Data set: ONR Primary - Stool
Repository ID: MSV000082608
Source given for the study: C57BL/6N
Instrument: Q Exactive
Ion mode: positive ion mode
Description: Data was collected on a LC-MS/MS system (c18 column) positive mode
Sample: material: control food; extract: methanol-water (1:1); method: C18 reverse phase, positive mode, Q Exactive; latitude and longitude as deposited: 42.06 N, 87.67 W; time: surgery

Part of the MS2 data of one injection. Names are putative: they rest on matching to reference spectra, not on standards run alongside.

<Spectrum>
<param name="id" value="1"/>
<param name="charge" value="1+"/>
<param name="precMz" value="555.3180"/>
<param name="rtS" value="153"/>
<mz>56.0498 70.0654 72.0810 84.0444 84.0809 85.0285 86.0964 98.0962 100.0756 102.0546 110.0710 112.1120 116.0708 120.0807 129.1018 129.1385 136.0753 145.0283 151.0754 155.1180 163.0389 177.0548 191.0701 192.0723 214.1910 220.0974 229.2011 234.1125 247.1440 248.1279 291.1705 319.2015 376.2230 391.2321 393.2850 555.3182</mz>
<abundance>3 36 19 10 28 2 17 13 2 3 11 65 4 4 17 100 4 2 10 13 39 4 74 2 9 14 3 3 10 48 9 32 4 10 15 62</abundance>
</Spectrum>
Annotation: C30H43N4O6+; most likely C30H42N4O6 as [M+H]+. No structure assigned.
Peak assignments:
  555.3182: C30H43N4O6+ precursor
  393.2850: C21H37N4O3+
  319.2015: C18H27N2O3+
  291.1705: C16H23N2O3+
  248.1279: C14H18NO3+
  247.1440: C14H19N2O2+
  220.0974: C12H14NO3+
  214.1910: C11H24N3O+
  191.0701: C11H11O3+
  177.0548: C10H9O3+
  163.0389: C9H7O3+
  155.1180: C8H15N2O+
  151.0754: C9H11O2+
  129.1385: C7H17N2+
  129.1018: C6H13N2O+
  112.1120: C7H14N+
  110.0710: C5H8N3+
  98.0962: C6H12N+
  86.0964: C5H12N+
  84.0809: C5H10N+
  84.0444: C4H6NO+
  72.0810: C4H10N+
  70.0654: C4H8N+

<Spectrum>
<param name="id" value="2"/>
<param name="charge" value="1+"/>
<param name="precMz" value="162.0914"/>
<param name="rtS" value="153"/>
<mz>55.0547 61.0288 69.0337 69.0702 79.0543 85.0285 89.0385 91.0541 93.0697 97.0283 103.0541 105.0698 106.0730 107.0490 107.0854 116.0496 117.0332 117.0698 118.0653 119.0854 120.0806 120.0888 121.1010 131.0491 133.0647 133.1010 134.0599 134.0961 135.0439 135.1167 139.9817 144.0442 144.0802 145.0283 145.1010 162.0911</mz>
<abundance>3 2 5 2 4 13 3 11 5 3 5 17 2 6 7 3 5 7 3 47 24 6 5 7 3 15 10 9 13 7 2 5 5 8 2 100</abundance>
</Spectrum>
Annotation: The ion is C10H12NO+.
Peak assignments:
  162.0911: C10H12NO+ precursor
  144.0802: C10H10N+
  134.0961: C9H12N+
  134.0599: C8H8NO+
  133.0647: C9H9O+
  131.0491: C9H7O+
  120.0806: C8H10N+
  119.0854: C9H11+
  118.0653: C8H8N+
  117.0698: C9H9+
  117.0332: C8H5O+
  116.0496: C8H6N+
  107.0854: C8H11+
  107.0490: C7H7O+
  105.0698: C8H9+
  103.0541: C8H7+
  93.0697: C7H9+
  91.0541: C7H7+
  89.0385: C7H5+
  79.0543: C6H7+
  69.0702: C5H9+
  69.0337: C4H5O+
  55.0547: C4H7+

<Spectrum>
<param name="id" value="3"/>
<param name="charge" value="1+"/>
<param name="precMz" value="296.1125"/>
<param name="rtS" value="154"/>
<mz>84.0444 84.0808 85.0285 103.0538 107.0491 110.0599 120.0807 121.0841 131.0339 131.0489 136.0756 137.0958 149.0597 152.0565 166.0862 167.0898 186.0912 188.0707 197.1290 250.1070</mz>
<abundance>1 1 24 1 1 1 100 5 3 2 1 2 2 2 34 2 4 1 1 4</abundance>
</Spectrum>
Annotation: C14H18NO6+; most likely C14H17NO6 as [M+H]+. No structure assigned. Class: Carboxylic acids and derivatives.
Structure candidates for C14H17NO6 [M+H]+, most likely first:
  O=C(CCC(O)C(=O)O)NC(Cc1ccccc1)C(=O)O (in silico) 0.20
  2-[[(1R)-1-carboxy-2-phenylethyl]amino]pentanedioic acid, O=C(O)CCC(NC(Cc1ccccc1)C(=O)O)C(=O)O 0.03
  other 0.77
Peak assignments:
  250.1070: C13H16NO4+
  166.0862: C9H12NO2+
  120.0807: C8H10N+
  85.0285: C4H5O2+

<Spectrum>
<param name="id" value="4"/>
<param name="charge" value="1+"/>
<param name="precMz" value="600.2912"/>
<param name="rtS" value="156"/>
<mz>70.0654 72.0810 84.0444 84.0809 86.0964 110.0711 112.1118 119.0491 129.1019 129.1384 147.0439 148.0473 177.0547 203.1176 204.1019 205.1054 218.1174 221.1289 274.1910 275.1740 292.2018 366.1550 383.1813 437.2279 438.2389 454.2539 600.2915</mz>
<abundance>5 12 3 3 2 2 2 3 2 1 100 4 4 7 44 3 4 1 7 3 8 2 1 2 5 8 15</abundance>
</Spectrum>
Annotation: C31H42N3O9+; most likely C31H41N3O9 as [M+H]+. No structure assigned.
Peak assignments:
  600.2915: C31H42N3O9+ precursor
  454.2539: C22H36N3O7+
  438.2389: C25H32N3O4+
  292.2018: C16H26N3O2+
  274.1910: C16H24N3O+
  218.1174: C13H16NO2+
  204.1019: C12H14NO2+
  203.1176: C12H15N2O+
  177.0547: C10H9O3+
  147.0439: C9H7O2+
  72.0810: C4H10N+
  70.0654: C4H8N+

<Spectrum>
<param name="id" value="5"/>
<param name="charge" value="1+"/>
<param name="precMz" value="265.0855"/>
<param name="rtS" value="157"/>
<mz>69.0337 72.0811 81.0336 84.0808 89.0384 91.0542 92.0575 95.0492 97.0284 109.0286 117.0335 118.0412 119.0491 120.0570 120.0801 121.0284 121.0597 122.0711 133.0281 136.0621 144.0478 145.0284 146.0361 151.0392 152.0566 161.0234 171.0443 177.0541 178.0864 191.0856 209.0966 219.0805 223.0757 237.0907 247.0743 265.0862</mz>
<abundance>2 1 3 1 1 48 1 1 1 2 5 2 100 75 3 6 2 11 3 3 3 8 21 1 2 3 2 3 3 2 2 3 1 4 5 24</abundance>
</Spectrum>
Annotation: The ion is C17H13O3+.
Peak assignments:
  265.0862: C17H13O3+ precursor
  146.0361: C9H6O2+•
  145.0284: C9H5O2+
  121.0284: C7H5O2+
  120.0570: C8H8O+•
  119.0491: C8H7O+
  117.0335: C8H5O+
  91.0542: C7H7+

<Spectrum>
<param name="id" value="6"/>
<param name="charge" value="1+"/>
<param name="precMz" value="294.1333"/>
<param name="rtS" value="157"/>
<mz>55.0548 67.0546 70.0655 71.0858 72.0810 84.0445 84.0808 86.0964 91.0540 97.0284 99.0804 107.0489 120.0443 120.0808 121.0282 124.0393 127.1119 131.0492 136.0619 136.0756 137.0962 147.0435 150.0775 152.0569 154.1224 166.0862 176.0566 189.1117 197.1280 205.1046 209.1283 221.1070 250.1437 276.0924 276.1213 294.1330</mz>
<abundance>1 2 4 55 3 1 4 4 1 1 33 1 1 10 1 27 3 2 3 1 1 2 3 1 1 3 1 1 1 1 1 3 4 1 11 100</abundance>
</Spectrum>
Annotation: The ion is C15H20NO5+.
Peak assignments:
  294.1330: C15H20NO5+ precursor
  250.1437: C14H20NO3+
  166.0862: C9H12NO2+
  131.0492: C9H7O+
  127.1119: C8H15O+
  124.0393: C6H6NO2+
  120.0808: C8H10N+
  99.0804: C6H11O+
  86.0964: C5H12N+
  84.0808: C5H10N+
  72.0810: C4H10N+
  71.0858: C5H11+
  70.0655: C4H8N+
  67.0546: C5H7+

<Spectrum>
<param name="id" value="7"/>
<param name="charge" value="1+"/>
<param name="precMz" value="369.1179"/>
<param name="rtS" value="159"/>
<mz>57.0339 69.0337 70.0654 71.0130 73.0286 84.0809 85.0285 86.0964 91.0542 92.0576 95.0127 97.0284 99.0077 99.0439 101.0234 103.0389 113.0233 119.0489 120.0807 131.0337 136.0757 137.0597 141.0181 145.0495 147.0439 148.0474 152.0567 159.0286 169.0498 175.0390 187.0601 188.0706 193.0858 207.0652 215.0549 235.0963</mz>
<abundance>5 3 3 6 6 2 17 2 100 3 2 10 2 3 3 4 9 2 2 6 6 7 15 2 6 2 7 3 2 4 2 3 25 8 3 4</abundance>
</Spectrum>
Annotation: The ion is C17H21O9+.
Peak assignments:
  207.0652: C11H11O4+
  193.0858: C11H13O3+
  175.0390: C10H7O3+
  147.0439: C9H7O2+
  141.0181: C6H5O4+
  137.0597: C8H9O2+
  131.0337: C5H7O4+
  113.0233: C5H5O3+
  97.0284: C5H5O2+
  91.0542: C7H7+
  85.0285: C4H5O2+
  73.0286: C3H5O2+
  71.0130: C3H3O2+
  57.0339: C3H5O+

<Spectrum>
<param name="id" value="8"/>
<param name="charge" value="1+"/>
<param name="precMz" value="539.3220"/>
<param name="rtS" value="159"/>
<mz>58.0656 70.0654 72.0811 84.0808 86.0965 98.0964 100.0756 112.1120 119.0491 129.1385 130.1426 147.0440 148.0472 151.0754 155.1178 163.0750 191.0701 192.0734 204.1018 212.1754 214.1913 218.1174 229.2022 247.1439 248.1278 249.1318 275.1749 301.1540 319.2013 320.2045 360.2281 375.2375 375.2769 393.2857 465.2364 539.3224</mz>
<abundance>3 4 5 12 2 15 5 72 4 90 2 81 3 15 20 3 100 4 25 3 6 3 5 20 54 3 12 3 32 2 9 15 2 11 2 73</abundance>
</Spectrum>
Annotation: C30H43N4O5+; most likely C30H42N4O5 as [M+H]+. No structure assigned.
Structure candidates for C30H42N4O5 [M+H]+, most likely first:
  COc1ccc(C=CC(=O)N2CCCCNCCCNC(c3ccc(O)cc3)CC(=O)NCCC2)cc1OC (in silico) 0.13
  other 0.87
Peak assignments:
  539.3224: C30H43N4O5+ precursor
  393.2857: C21H37N4O3+
  360.2281: C20H30N3O3+
  319.2013: C18H27N2O3+
  275.1749: C16H23N2O2+
  248.1278: C14H18NO3+
  247.1439: C14H19N2O2+
  229.2022: C11H25N4O+
  214.1913: C11H24N3O+
  204.1018: C12H14NO2+
  191.0701: C11H11O3+
  155.1178: C8H15N2O+
  151.0754: C9H11O2+
  147.0440: C9H7O2+
  129.1385: C7H17N2+
  112.1120: C7H14N+
  100.0756: C5H10NO+
  98.0964: C6H12N+
  84.0808: C5H10N+
  72.0811: C4H10N+

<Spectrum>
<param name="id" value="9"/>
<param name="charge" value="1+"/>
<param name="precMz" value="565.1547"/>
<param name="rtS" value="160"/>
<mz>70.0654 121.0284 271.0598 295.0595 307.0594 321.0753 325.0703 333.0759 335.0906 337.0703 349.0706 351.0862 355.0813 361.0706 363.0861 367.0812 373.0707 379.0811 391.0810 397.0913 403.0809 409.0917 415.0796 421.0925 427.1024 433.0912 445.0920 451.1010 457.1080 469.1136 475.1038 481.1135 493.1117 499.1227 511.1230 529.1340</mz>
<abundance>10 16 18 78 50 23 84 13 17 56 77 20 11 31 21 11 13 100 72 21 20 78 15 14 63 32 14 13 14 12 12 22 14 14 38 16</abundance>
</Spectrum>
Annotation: C26H28O14, seen as [M+H]+. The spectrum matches Isoschaftoside, O=c1cc(-c2ccc(O)cc2)oc2c(C3OC(CO)C(O)C(O)C3O)c(O)c(C3OCC(O)C(O)C3O)c(O)c12 (MSI level 2). The spectrum does not separate it from Schaftoside (O=c1cc(-c2ccc(O)cc2)oc2c(C3OCC(O)C(O)C3O)c(O)c(C3OC(CO)C(O)C(O)C3O)c(O)c12).
Peak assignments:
  529.1340: C26H25O12+
  511.1230: C26H23O11+
  499.1227: C25H23O11+
  493.1117: C26H21O10+
  481.1135: C25H21O10+
  475.1038: C26H19O9+
  469.1136: C24H21O10+
  451.1010: C24H19O9+
  445.0920: C25H17O8+
  433.0912: C24H17O8+
  427.1024: C22H19O9+
  421.0925: C23H17O8+
  403.0809: C23H15O7+
  397.0913: C21H17O8+
  355.0813: C19H15O7+
  351.0862: C20H15O6+
  337.0703: C19H13O6+
  335.0906: C20H15O5+
  325.0703: C18H13O6+
  321.0753: C19H13O5+
  307.0594: C18H11O5+
  295.0595: C17H11O5+
  121.0284: C7H5O2+

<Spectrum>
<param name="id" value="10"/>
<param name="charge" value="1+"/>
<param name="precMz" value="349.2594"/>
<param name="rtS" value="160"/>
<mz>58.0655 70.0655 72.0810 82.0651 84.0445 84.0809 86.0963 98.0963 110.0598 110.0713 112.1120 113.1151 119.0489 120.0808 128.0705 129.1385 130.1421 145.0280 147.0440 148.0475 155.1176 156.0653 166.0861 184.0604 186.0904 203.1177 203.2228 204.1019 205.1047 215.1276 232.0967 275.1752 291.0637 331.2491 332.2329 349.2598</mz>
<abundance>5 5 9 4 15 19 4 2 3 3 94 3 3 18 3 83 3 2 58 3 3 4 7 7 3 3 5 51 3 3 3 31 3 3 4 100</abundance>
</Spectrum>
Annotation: C19H33N4O2+; most likely C19H32N4O2 as [M+H]+. No structure assigned.
Structure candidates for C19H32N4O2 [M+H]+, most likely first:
  NCCCNCCCCNCCCNC(=O)C=Cc1ccc(O)cc1 (in silico) 0.19
  NCCCNCCCCNCCCNC(=O)C=Cc1cccc(O)c1 0.13
  other 0.68
Peak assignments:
  349.2598: C19H33N4O2+ precursor
  332.2329: C19H30N3O2+
  275.1752: C16H23N2O2+
  204.1019: C12H14NO2+
  203.2228: C10H27N4+
  166.0861: C9H12NO2+
  147.0440: C9H7O2+
  129.1385: C7H17N2+
  120.0808: C8H10N+
  112.1120: C7H14N+
  86.0963: C5H12N+
  84.0809: C5H10N+
  84.0445: C4H6NO+
  72.0810: C4H10N+
  70.0655: C4H8N+
  58.0655: C3H8N+

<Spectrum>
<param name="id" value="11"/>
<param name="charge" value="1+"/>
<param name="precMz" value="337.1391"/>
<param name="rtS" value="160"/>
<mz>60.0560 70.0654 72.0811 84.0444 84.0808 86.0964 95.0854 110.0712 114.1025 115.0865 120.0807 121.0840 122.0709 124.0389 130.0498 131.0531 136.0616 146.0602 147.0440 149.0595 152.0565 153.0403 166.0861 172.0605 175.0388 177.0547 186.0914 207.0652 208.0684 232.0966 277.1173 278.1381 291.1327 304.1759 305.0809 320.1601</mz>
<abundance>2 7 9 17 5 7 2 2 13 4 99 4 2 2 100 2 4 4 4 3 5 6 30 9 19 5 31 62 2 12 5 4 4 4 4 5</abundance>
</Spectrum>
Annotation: C16H21N2O6+; most likely C16H20N2O6 as [M+H]+. No structure assigned.
Structure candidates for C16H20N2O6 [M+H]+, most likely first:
  CC(=O)NC(CCC(=O)NC(Cc1ccccc1)C(=O)O)C(=O)O (in silico) 0.19
  other 0.81
Peak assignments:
  277.1173: C14H17N2O4+
  232.0966: C13H14NO3+
  207.0652: C11H11O4+
  186.0914: C12H12NO+
  177.0547: C10H9O3+
  175.0388: C10H7O3+
  172.0605: C7H10NO4+
  166.0861: C9H12NO2+
  153.0403: C4H9O6+
  146.0602: C9H8NO+
  130.0498: C5H8NO3+
  120.0807: C8H10N+
  115.0865: C5H11N2O+
  86.0964: C5H12N+
  84.0808: C5H10N+
  84.0444: C4H6NO+
  72.0811: C4H10N+
  70.0654: C4H8N+

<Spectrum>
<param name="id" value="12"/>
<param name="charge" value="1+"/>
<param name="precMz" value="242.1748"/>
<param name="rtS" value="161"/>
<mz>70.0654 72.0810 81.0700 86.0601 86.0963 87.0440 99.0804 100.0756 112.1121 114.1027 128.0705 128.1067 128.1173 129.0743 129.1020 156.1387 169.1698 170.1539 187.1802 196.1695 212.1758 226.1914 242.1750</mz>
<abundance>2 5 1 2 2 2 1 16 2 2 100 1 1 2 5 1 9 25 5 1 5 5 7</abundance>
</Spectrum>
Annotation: The ion is C13H24NO3+.
Peak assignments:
  242.1750: C13H24NO3+ precursor
  170.1539: C10H20NO+
  128.0705: C6H10NO2+
  100.0756: C5H10NO+
  72.0810: C4H10N+

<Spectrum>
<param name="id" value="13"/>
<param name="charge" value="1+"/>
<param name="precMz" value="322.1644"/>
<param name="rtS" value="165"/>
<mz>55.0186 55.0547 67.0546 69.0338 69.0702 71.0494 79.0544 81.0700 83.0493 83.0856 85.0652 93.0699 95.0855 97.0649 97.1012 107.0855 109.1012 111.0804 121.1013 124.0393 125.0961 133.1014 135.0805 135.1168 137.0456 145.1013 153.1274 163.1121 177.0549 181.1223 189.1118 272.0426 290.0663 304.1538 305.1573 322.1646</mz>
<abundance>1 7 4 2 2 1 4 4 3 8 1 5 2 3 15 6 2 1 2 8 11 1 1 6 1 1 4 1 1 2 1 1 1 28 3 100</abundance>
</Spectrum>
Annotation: The ion is C17H24NO5+.
Peak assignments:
  322.1646: C17H24NO5+ precursor
  304.1538: C17H22NO4+
  189.1118: C9H17O4+
  181.1223: C11H17O2+
  153.1274: C10H17O+
  145.1013: C11H13+
  135.1168: C10H15+
  135.0805: C9H11O+
  125.0961: C8H13O+
  124.0393: C6H6NO2+
  121.1013: C9H13+
  111.0804: C7H11O+
  109.1012: C8H13+
  107.0855: C8H11+
  97.1012: C7H13+
  97.0649: C6H9O+
  95.0855: C7H11+
  93.0699: C7H9+
  83.0856: C6H11+
  83.0493: C5H7O+
  81.0700: C6H9+
  79.0544: C6H7+
  71.0494: C4H7O+
  69.0702: C5H9+
  69.0338: C4H5O+
  67.0546: C5H7+
  55.0547: C4H7+

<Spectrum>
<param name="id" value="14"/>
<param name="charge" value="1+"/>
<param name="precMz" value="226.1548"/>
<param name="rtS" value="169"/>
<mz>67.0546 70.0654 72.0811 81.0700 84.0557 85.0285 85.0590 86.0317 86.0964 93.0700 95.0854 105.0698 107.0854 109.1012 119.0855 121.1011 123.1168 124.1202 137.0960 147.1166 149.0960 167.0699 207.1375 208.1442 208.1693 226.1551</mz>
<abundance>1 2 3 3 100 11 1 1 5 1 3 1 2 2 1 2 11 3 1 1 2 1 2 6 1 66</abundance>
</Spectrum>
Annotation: Ion formula probably C11H20N3O2+.
Peak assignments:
  226.1551: C11H20N3O2+ precursor
  208.1442: C11H18N3O+
  123.1168: C9H15+
  86.0964: C5H12N+
  85.0285: C4H5O2+
  84.0557: C3H6N3+

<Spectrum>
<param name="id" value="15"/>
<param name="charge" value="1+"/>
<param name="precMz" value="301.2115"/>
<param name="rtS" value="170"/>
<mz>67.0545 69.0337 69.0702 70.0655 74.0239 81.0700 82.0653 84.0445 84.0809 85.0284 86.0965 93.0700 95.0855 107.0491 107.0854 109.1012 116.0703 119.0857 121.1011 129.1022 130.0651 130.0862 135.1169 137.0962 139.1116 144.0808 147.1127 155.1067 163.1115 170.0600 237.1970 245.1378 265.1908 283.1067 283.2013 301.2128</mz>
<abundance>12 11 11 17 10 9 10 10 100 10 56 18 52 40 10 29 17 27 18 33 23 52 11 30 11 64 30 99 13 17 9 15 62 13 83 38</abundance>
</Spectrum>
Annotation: Ion formula probably C15H29N2O4+.
Structure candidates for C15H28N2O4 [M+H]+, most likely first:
  6-amino-2-(8-oxononanoylamino)hexanoic acid, CC(=O)CCCCCCC(=O)NC(CCCCN)C(=O)O 0.08
  6-amino-2-(9-oxononanoylamino)hexanoic acid, NCCCCC(NC(=O)CCCCCCCC=O)C(=O)O 0.05
  other 0.87
Peak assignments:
  301.2128: C15H29N2O4+ precursor
  283.2013: C15H27N2O3+
  265.1908: C15H25N2O2+
  237.1970: C14H25N2O+
  163.1115: C11H15O+
  155.1067: C9H15O2+
  147.1127: C6H15N2O2+
  144.0808: C10H10N+
  139.1116: C9H15O+
  137.0962: C9H13O+
  135.1169: C10H15+
  130.0862: C6H12NO2+
  130.0651: C9H8N+
  129.1022: C6H13N2O+
  121.1011: C9H13+
  119.0857: C9H11+
  116.0703: C5H10NO2+
  109.1012: C8H13+
  107.0854: C8H11+
  107.0491: C7H7O+
  95.0855: C7H11+
  93.0700: C7H9+
  86.0965: C5H12N+
  85.0284: C4H5O2+
  84.0809: C5H10N+
  84.0445: C4H6NO+
  82.0653: C5H8N+
  81.0700: C6H9+
  74.0239: C2H4NO2+
  70.0655: C4H8N+
  69.0702: C5H9+
  69.0337: C4H5O+
  67.0545: C5H7+

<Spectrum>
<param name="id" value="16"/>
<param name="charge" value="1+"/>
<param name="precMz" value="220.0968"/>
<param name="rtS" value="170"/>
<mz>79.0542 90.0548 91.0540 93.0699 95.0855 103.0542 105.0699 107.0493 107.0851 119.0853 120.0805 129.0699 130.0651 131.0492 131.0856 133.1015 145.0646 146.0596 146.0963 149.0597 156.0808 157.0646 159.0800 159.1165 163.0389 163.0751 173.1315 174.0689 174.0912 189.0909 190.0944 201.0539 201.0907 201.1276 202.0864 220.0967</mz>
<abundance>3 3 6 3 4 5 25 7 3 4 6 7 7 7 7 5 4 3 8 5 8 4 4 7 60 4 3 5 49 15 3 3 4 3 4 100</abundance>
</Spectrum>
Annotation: The ion is C12H14NO3+.
Peak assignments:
  220.0967: C12H14NO3+ precursor
  202.0864: C12H12NO2+
  174.0912: C11H12NO+
  163.0751: C10H11O2+
  163.0389: C9H7O3+
  159.0800: C11H11O+
  157.0646: C11H9O+
  156.0808: C11H10N+
  149.0597: C9H9O2+
  146.0963: C10H12N+
  146.0596: C9H8NO+
  145.0646: C10H9O+
  133.1015: C10H13+
  131.0856: C10H11+
  131.0492: C9H7O+
  130.0651: C9H8N+
  129.0699: C10H9+
  120.0805: C8H10N+
  119.0853: C9H11+
  107.0851: C8H11+
  107.0493: C7H7O+
  105.0699: C8H9+
  103.0542: C8H7+
  95.0855: C7H11+
  93.0699: C7H9+
  91.0540: C7H7+
  90.0548: C3H8NO2+
  79.0542: C6H7+

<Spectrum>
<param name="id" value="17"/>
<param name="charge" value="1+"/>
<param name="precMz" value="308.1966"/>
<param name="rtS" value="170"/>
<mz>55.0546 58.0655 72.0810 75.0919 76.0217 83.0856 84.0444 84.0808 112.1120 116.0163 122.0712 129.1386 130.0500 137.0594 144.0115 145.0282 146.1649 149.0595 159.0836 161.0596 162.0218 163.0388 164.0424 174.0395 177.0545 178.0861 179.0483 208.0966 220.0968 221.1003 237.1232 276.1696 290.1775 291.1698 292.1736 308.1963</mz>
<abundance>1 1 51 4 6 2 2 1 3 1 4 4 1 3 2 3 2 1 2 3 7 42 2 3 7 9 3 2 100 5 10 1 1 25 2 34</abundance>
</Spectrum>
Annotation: The ion is C16H26N3O3+.
Peak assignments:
  308.1963: C16H26N3O3+ precursor
  291.1698: C16H23N2O3+
  237.1232: C12H17N2O3+
  220.0968: C12H14NO3+
  178.0861: C10H12NO2+
  177.0545: C10H9O3+
  163.0388: C9H7O3+
  129.1386: C7H17N2+
  72.0810: C4H10N+

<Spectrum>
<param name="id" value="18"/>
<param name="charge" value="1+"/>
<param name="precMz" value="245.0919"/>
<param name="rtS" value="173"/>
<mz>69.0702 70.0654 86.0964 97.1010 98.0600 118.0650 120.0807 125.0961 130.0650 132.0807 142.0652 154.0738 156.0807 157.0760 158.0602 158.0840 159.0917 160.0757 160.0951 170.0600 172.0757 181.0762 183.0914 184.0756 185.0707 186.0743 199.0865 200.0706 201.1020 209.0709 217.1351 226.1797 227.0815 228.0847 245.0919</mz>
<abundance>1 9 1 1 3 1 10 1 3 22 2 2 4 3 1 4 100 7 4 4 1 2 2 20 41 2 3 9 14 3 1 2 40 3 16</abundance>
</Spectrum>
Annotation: The ion is C13H13N2O3+.
Peak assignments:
  245.0919: C13H13N2O3+ precursor
  227.0815: C13H11N2O2+
  201.1020: C12H13N2O+
  200.0706: C12H10NO2+
  185.0707: C11H9N2O+
  184.0756: C12H10NO+
  170.0600: C11H8NO+
  160.0757: C10H10NO+
  159.0917: C10H11N2+
  132.0807: C9H10N+
  120.0807: C8H10N+
  70.0654: C4H8N+
